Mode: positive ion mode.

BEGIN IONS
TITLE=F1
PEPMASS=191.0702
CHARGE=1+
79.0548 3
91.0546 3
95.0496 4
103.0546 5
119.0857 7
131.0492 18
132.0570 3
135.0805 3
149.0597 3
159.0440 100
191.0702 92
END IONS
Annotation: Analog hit: Sinapyl alcohol | COc1cc(C=CCO)cc(OC)c1O | [M+H-H2O]+ | delta -2.0157 | -H2. Ion formula C11H11O3+. The link is tentative. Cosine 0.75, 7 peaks. RT 5.5 min.
Peak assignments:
  191.0702 C11H11O3+ (precursor)
  159.0440 C10H7O2+ (loss of CH4O)
  149.0597 C9H9O2+ (loss of C2H2O)
  135.0805 C9H11O+ (loss of C2O2)
  131.0492 C9H7O+ (loss of C2H4O2)
  119.0857 C9H11+ (loss of C2O3)
  103.0546 C8H7+ (loss of C3H4O3)
  95.0496 C6H7O+ (loss of C5H4O2)
  91.0546 C7H7+
  79.0548 C6H7+

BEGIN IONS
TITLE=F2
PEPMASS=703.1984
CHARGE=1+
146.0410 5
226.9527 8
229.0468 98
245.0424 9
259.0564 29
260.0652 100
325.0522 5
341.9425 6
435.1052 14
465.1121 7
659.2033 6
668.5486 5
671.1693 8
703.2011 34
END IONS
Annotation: Formula only (level 4): C30H34ClF3N4O10, [M+H]+. RT 5.6 min.

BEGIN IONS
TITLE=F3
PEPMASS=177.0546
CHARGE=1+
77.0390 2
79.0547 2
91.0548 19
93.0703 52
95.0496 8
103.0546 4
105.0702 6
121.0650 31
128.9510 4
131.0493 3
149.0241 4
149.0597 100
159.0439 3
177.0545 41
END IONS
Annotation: The ion is C10H9O3+. Class: Benzofurans. RT 5.6 min.
Peak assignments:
  177.0545 C10H9O3+ (precursor)
  149.0597 C9H9O2+ (loss of CO)
  121.0650 C8H9O+ (loss of C2O2)
  105.0702 C8H9+ (loss of C2O3)
  95.0496 C6H7O+ (loss of C4H2O2)
  93.0703 C7H9+ (loss of C3O3)
  91.0548 C7H7+ (loss of C3H2O3)

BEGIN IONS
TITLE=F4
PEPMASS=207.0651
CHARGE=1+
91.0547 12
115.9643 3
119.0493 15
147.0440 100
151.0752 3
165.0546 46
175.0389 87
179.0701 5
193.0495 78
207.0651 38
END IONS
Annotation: The ion is C11H11O4+. RT 5.6 min.
Peak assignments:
  207.0651 C11H11O4+ (precursor)
  193.0495 C10H9O4+ (loss of CH2)
  179.0701 C10H11O3+ (loss of CO)
  175.0389 C10H7O3+ (loss of CH4O)
  165.0546 C9H9O3+ (loss of C2H2O)
  147.0440 C9H7O2+ (loss of C2H4O2)
  119.0493 C8H7O+ (loss of C3H4O3)
  91.0547 C7H7+

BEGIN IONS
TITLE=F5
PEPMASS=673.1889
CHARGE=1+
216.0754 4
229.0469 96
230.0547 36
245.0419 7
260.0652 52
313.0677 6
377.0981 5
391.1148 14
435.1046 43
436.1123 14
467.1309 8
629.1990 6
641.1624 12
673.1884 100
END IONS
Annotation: Likely formula C34H34O13 ([M+Na]+, ion C34H34NaO13+). Class: Benzene and substituted derivatives. RT 5.6 min.
Peak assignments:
  673.1884 C34H34NaO13+ (precursor)
  629.1990 C33H34NaO11+ (loss of CO2)
  260.0652 C12H13NaO5+•
  245.0419 C11H10NaO5+
  230.0547 C11H11NaO4+•
  229.0469 C11H10NaO4+

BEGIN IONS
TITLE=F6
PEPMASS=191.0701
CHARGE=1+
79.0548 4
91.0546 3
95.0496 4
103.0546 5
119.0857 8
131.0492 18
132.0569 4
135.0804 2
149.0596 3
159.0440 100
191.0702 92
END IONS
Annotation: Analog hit: Sinapyl alcohol | COc1cc(C=CCO)cc(OC)c1O | [M+H-H2O]+ | delta -2.0157 | -H2. That gives C11H11O3+. Treat the relationship as a lead only. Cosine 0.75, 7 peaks. RT 5.6 min.
Peak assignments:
  191.0702 C11H11O3+ (precursor)
  159.0440 C10H7O2+ (loss of CH4O)
  149.0596 C9H9O2+ (loss of C2H2O)
  135.0804 C9H11O+ (loss of C2O2)
  131.0492 C9H7O+ (loss of C2H4O2)
  119.0857 C9H11+ (loss of C2O3)
  103.0546 C8H7+ (loss of C3H4O3)
  95.0496 C6H7O+ (loss of C5H4O2)
  91.0546 C7H7+
  79.0548 C6H7+

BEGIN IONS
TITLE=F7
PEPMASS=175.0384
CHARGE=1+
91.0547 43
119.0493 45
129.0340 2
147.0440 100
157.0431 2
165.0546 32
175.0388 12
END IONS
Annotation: The ion is C10H7O3+. RT 5.7 min.
Peak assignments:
  175.0388 C10H7O3+ (precursor)
  147.0440 C9H7O2+ (loss of CO)
  119.0493 C8H7O+ (loss of C2O2)
  91.0547 C7H7+ (loss of C3O3)

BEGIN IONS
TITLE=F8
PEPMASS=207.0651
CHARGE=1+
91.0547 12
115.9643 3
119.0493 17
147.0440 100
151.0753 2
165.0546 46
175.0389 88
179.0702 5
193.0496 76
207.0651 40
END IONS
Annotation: The ion is C11H11O4+. RT 5.7 min.
Peak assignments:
  207.0651 C11H11O4+ (precursor)
  193.0496 C10H9O4+ (loss of CH2)
  179.0702 C10H11O3+ (loss of CO)
  175.0389 C10H7O3+ (loss of CH4O)
  165.0546 C9H9O3+ (loss of C2H2O)
  147.0440 C9H7O2+ (loss of C2H4O2)
  119.0493 C8H7O+ (loss of C3H4O3)
  91.0547 C7H7+

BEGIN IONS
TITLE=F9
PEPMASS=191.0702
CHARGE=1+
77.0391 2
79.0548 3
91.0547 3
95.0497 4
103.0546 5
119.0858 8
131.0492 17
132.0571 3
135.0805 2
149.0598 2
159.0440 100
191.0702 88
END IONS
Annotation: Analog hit: Sinapyl alcohol | COc1cc(C=CCO)cc(OC)c1O | [M+H-H2O]+ | delta -2.0157 | -H2. Ion formula C11H11O3+. Treat the relationship as a lead only. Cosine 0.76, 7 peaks. RT 5.7 min.
Peak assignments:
  191.0702 C11H11O3+ (precursor)
  159.0440 C10H7O2+ (loss of CH4O)
  149.0598 C9H9O2+ (loss of C2H2O)
  135.0805 C9H11O+ (loss of C2O2)
  131.0492 C9H7O+ (loss of C2H4O2)
  119.0858 C9H11+ (loss of C2O3)
  103.0546 C8H7+ (loss of C3H4O3)
  95.0497 C6H7O+ (loss of C5H4O2)
  91.0547 C7H7+
  79.0548 C6H7+
  77.0391 C6H5+

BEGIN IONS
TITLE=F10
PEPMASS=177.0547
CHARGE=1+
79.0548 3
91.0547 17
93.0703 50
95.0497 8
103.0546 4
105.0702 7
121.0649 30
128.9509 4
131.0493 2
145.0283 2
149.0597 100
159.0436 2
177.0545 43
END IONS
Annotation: The ion is C10H9O3+. Class: Benzofurans. RT 5.8 min.
Peak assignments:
  177.0545 C10H9O3+ (precursor)
  149.0597 C9H9O2+ (loss of CO)
  121.0649 C8H9O+ (loss of C2O2)
  105.0702 C8H9+ (loss of C2O3)
  103.0546 C8H7+ (loss of C2H2O3)
  95.0497 C6H7O+ (loss of C4H2O2)
  93.0703 C7H9+ (loss of C3O3)
  91.0547 C7H7+ (loss of C3H2O3)

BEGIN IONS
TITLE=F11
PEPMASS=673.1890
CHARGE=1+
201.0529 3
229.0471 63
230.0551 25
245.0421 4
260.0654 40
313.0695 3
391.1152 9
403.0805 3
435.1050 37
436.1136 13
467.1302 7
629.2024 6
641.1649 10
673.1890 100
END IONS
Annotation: Likely formula C34H34O13 ([M+Na]+, ion C34H34NaO13+). Class: Benzene and substituted derivatives. RT 5.8 min.
Peak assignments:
  673.1890 C34H34NaO13+ (precursor)
  641.1649 C33H30NaO12+ (loss of CH4O)
  629.2024 C33H34NaO11+ (loss of CO2)
  467.1302 C32H19O4+
  436.1136 C22H21NaO8+•
  435.1050 C22H20NaO8+
  403.0805 C21H16NaO7+
  391.1152 C21H20NaO6+
  313.0695 C15H14NaO6+
  260.0654 C12H13NaO5+•
  245.0421 C11H10NaO5+
  230.0551 C11H11NaO4+•
  229.0471 C11H10NaO4+
  201.0529 C10H10NaO3+

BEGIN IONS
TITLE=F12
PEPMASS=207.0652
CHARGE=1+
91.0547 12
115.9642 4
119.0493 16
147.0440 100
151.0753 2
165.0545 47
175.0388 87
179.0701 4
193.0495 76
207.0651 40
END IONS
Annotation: The ion is C11H11O4+. RT 5.8 min.
Peak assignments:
  207.0651 C11H11O4+ (precursor)
  193.0495 C10H9O4+ (loss of CH2)
  175.0388 C10H7O3+ (loss of CH4O)
  165.0545 C9H9O3+ (loss of C2H2O)
  147.0440 C9H7O2+ (loss of C2H4O2)
  119.0493 C8H7O+ (loss of C3H4O3)
  91.0547 C7H7+

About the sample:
Organism: Stachytarpheta cayennensis
MS platform: Q Exactive
Material: plant
Method: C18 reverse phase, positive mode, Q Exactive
Latitude and longitude as deposited: 21.63 N, 158.04 W
Extract: methanol-water (4:1)
Data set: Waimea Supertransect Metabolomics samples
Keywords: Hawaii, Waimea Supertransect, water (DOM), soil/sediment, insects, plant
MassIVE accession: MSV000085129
